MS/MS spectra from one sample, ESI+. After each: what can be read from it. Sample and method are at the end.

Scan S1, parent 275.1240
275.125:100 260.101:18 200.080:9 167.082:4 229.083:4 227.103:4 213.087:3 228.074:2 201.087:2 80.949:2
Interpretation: C11H19N2O6+; most likely C11H18N2O6 as [M+H]+. No structure assigned. Eluted at 1.1 min.
Peak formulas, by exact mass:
167.082: C8H11N2O2+ loss of C3H8O4
200.080: C8H12N2O4+•
227.103: C10H15N2O4+ loss of CH4O2
229.083: C9H13N2O5+ loss of C2H6O
260.101: C10H16N2O6+•
275.125: precursor

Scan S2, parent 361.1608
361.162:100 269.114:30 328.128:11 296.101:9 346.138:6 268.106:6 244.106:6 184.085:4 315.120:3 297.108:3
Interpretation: C15H25N2O8+; most likely C15H24N2O8 as [M+H]+. No structure assigned. Eluted at 1.1 min.
Peak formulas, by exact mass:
184.085: C8H12N2O3+•
244.106: C10H16N2O5+•
268.106: C9H18NO8+ loss of C6H7N
269.114: C12H17N2O5+ loss of C3H8O3
296.101: C13H16N2O6+•
315.120: C13H19N2O7+ loss of C2H6O
328.128: C14H20N2O7+•
346.138: C14H22N2O8+•
361.162: precursor

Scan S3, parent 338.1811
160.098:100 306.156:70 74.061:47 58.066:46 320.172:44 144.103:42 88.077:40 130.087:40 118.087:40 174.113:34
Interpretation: Unknown. Eluted at 1.1 min.

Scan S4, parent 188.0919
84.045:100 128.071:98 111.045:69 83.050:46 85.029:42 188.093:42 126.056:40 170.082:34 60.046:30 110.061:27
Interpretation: Ion formula C8H14NO4+; adduct and structure open. Eluted at 1.2 min.
Peak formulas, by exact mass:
60.046: C2H6NO+ loss of C6H8O3
83.050: C5H7O+ loss of C3H7NO3
84.045: C4H6NO+ loss of C4H8O3
85.029: C4H5O2+ loss of C4H9NO2
110.061: C6H8NO+ loss of C2H6O3
111.045: C6H7O2+ loss of C2H7NO2
126.056: C6H8NO2+ loss of C2H6O2
128.071: C6H10NO2+ loss of C2H4O2
170.082: C8H12NO3+ loss of H2O
188.093: precursor

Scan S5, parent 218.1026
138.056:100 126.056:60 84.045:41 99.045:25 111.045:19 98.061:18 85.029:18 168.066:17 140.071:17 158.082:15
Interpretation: Ion formula C9H16NO5+; adduct and structure open. Eluted at 1.2 min.
Peak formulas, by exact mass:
84.045: C4H6NO+ loss of C5H10O4
85.029: C4H5O2+ loss of C5H11NO3
98.061: C5H8NO+ loss of C4H8O4
99.045: C5H7O2+ loss of C4H9NO3
111.045: C6H7O2+ loss of C3H9NO3
126.056: C6H8NO2+ loss of C3H8O3
138.056: C7H8NO2+ loss of C2H8O3
140.071: C7H10NO2+ loss of C2H6O3
158.082: C7H12NO3+ loss of C2H4O2
168.066: C8H10NO3+ loss of CH6O2

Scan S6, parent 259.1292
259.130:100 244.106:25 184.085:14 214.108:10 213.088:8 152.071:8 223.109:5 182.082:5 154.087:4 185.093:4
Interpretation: C11H19N2O5+; most likely C11H18N2O5 as [M+H]+. No structure assigned. Eluted at 1.3 min.
Peak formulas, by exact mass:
152.071: C8H10NO2+ loss of C3H9NO3
154.087: C8H12NO2+ loss of C3H7NO3
182.082: C9H12NO3+ loss of C2H7NO2
184.085: C8H12N2O3+•
185.093: C8H13N2O3+ loss of C3H6O2
213.088: C9H13N2O4+ loss of C2H6O
214.108: C10H16NO4+ loss of CH3NO
223.109: C11H15N2O3+ loss of 2 H2O
244.106: C10H16N2O5+•
259.130: precursor

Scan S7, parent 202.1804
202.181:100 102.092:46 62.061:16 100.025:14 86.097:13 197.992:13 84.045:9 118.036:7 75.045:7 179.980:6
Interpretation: Ion formula C11H24NO2+; adduct and structure open. Eluted at 1.3 min.
Structure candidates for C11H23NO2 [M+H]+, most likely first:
4-Hydroxy-1-(2-hydroxyethyl)-2,2,6,6-tetramethylpiperidine, CC1(C)CC(O)CC(C)(C)N1CCO, p=13%
not listed, p=87%
Peak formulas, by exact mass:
62.061: C2H8NO+ loss of C9H16O
75.045: C3H7O2+ loss of C8H17N
84.045: C4H6NO+ loss of C7H18O
86.097: C5H12N+ loss of C6H12O2
102.092: C5H12NO+ loss of C6H12O
202.181: precursor

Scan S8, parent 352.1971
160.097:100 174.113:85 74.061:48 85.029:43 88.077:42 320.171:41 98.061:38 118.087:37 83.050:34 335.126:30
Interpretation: C15H30NO8+; most likely C15H29NO8 as [M+H]+. No structure assigned. Class: Organooxygen compounds. Eluted at 1.3 min.
Peak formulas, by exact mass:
74.061: C3H8NO+
83.050: C5H7O+
85.029: C4H5O2+
88.077: C4H10NO+
98.061: C5H8NO+
118.087: C5H12NO2+
160.097: C7H14NO3+ loss of C8H16O5
174.113: C8H16NO3+ loss of C7H14O5
320.171: C14H26NO7+ loss of CH4O

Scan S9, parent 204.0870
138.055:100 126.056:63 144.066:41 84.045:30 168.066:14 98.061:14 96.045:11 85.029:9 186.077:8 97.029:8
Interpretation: Ion formula C8H14NO5+; adduct and structure open. Eluted at 1.3 min.
Peak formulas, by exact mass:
84.045: C4H6NO+ loss of C4H8O4
85.029: C4H5O2+ loss of C4H9NO3
96.045: C5H6NO+ loss of C3H8O4
97.029: C5H5O2+ loss of C3H9NO3
98.061: C5H8NO+ loss of C3H6O4
126.056: C6H8NO2+ loss of C2H6O3
138.055: C7H8NO2+ loss of CH6O3
144.066: C6H10NO3+ loss of C2H4O2
168.066: C8H10NO3+ loss of 2 H2O
186.077: C8H12NO4+ loss of H2O

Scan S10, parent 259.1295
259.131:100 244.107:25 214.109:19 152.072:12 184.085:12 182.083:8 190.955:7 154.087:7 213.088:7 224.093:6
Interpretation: C11H19N2O5+; most likely C11H18N2O5 as [M+H]+. No structure assigned. Class: Carboxylic acids and derivatives. Eluted at 1.4 min.
Peak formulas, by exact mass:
152.072: C8H10NO2+ loss of C3H9NO3
154.087: C8H12NO2+ loss of C3H7NO3
182.083: C9H12NO3+ loss of C2H7NO2
184.085: C8H12N2O3+•
213.088: C9H13N2O4+ loss of C2H6O
214.109: C10H16NO4+ loss of CH3NO
224.093: C11H14NO4+ loss of H2O + NH3
244.107: C10H16N2O5+•
259.131: precursor

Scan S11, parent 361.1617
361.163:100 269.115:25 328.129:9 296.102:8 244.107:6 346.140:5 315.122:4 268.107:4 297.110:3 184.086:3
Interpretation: C15H25N2O8+; most likely C15H24N2O8 as [M+H]+. No structure assigned. Eluted at 1.5 min.
Peak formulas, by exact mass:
184.086: C8H12N2O3+•
244.107: C10H16N2O5+•
268.107: C12H16N2O5+•
269.115: C12H17N2O5+ loss of C3H8O3
296.102: C13H16N2O6+•
297.110: C13H17N2O6+ loss of C2H8O2
315.122: C13H19N2O7+ loss of C2H6O
328.129: C14H20N2O7+•
346.140: C14H22N2O8+•
361.163: precursor

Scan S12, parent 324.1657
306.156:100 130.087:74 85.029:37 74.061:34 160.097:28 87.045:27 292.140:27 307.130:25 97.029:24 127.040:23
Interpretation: C13H26NO8+; most likely C13H25NO8 as [M+H]+. No structure assigned. Class: Organooxygen compounds. Eluted at 1.5 min.
Peak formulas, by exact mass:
74.061: C3H8NO+
85.029: C4H5O2+
87.045: C4H7O2+
97.029: C5H5O2+
127.040: C6H7O3+ loss of C7H19NO5
130.087: C6H12NO2+ loss of C7H14O6
160.097: C7H14NO3+ loss of C6H12O5
306.156: C13H24NO7+ loss of H2O

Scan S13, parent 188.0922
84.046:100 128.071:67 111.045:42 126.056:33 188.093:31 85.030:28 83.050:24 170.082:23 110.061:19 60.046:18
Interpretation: Ion formula C8H14NO4+; adduct and structure open. Eluted at 1.5 min.
Peak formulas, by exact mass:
60.046: C2H6NO+ loss of C6H8O3
83.050: C5H7O+ loss of C3H7NO3
84.046: C4H6NO+ loss of C4H8O3
85.030: C4H5O2+ loss of C4H9NO2
110.061: C6H8NO+ loss of C2H6O3
111.045: C6H7O2+ loss of C2H7NO2
126.056: C6H8NO2+ loss of C2H6O2
128.071: C6H10NO2+ loss of C2H4O2
170.082: C8H12NO3+ loss of H2O
188.093: precursor

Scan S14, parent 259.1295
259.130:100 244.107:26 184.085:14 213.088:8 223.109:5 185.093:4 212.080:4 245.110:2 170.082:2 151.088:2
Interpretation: C11H19N2O5+; most likely C11H18N2O5 as [M+H]+. No structure assigned. Eluted at 1.6 min.
Structure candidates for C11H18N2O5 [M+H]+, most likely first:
aplysiapalythine C, CN=C1CC(O)(CO)CC(NCC(=O)O)=C1OC, p=29%
COC1=C(NC=C(O)CO)CC(O)(CO)CC1=N (in silico), p=6%
not listed, p=65%
Peak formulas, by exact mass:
151.088: C8H11N2O+ loss of C3H8O4
170.082: C8H12NO3+ loss of C3H7NO2
184.085: C8H12N2O3+•
185.093: C8H13N2O3+ loss of C3H6O2
212.080: C9H12N2O4+•
213.088: C9H13N2O4+ loss of C2H6O
223.109: C11H15N2O3+ loss of 2 H2O
244.107: C10H16N2O5+•
259.130: precursor

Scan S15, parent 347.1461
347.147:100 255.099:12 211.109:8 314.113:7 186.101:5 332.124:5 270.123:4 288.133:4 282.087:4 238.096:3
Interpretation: C14H23N2O8+; most likely C14H22N2O8 as [M+H]+. No structure assigned. Eluted at 1.6 min.
Peak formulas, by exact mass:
211.109: C10H15N2O3+ loss of C4H8O5
238.096: C11H14N2O4+•
255.099: C11H15N2O5+ loss of C3H8O3
270.123: C12H18N2O5+•
282.087: C12H14N2O6+•
288.133: C12H20N2O6+•
314.113: C13H18N2O7+•
332.124: C13H20N2O8+•
347.147: precursor

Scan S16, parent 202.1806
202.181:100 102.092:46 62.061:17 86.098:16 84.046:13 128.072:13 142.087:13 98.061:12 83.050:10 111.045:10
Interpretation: Ion formula C11H24NO2+; adduct and structure open. Eluted at 1.8 min.
Peak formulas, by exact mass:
62.061: C2H8NO+ loss of C9H16O
83.050: C5H7O+ loss of C6H17NO
84.046: C4H6NO+ loss of C7H18O
86.098: C5H12N+ loss of C6H12O2
98.061: C5H8NO+ loss of C6H16O
102.092: C5H12NO+ loss of C6H12O
202.181: precursor

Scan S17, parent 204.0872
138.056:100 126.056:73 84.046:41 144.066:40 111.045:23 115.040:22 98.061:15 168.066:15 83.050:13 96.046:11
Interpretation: Ion formula C8H14NO5+; adduct and structure open. May be an in-source fragment. Eluted at 1.9 min.
Peak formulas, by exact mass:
83.050: C5H7O+ loss of C3H7NO4
84.046: C4H6NO+ loss of C4H8O4
96.046: C5H6NO+ loss of C3H8O4
98.061: C5H8NO+ loss of C3H6O4
111.045: C6H7O2+ loss of C2H7NO3
115.040: C5H7O3+ loss of C3H7NO2
126.056: C6H8NO2+ loss of C2H6O3
138.056: C7H8NO2+ loss of CH6O3
144.066: C6H10NO3+ loss of C2H4O2
168.066: C8H10NO3+ loss of 2 H2O

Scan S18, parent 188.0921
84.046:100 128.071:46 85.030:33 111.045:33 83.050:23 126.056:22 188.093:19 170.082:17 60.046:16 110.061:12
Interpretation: Ion formula C8H14NO4+; adduct and structure open. Eluted at 1.9 min.
Peak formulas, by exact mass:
60.046: C2H6NO+ loss of C6H8O3
83.050: C5H7O+ loss of C3H7NO3
84.046: C4H6NO+ loss of C4H8O3
85.030: C4H5O2+ loss of C4H9NO2
110.061: C6H8NO+ loss of C2H6O3
111.045: C6H7O2+ loss of C2H7NO2
126.056: C6H8NO2+ loss of C2H6O2
128.071: C6H10NO2+ loss of C2H4O2
170.082: C8H12NO3+ loss of H2O
188.093: precursor

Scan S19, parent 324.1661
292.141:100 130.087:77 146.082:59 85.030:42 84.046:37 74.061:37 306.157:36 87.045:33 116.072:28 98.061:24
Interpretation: Ion formula C13H26NO8+; adduct and structure open. Eluted at 1.9 min.
Peak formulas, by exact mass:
74.061: C3H8NO+
84.046: C4H6NO+
85.030: C4H5O2+
87.045: C4H7O2+
98.061: C5H8NO+
116.072: C5H10NO2+
130.087: C6H12NO2+ loss of C7H14O6
146.082: C6H12NO3+ loss of C7H14O5
292.141: C12H22NO7+ loss of CH4O
306.157: C13H24NO7+ loss of H2O

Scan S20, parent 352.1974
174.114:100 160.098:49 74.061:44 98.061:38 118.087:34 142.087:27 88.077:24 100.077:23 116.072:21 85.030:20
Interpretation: C15H30NO8+; most likely C15H29NO8 as [M+H]+. No structure assigned. Eluted at 2.0 min.
Peak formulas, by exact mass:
74.061: C3H8NO+
85.030: C4H5O2+
88.077: C4H10NO+
98.061: C5H8NO+
100.077: C5H10NO+
116.072: C5H10NO2+
118.087: C5H12NO2+
142.087: C7H12NO2+
160.098: C7H14NO3+ loss of C8H16O5
174.114: C8H16NO3+ loss of C7H14O5

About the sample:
Listed for the study as a whole: Synechococcus, environmental samples
MS platform: Q Exactive
Material: marine DOM
Method: Pos mode, MS2
Data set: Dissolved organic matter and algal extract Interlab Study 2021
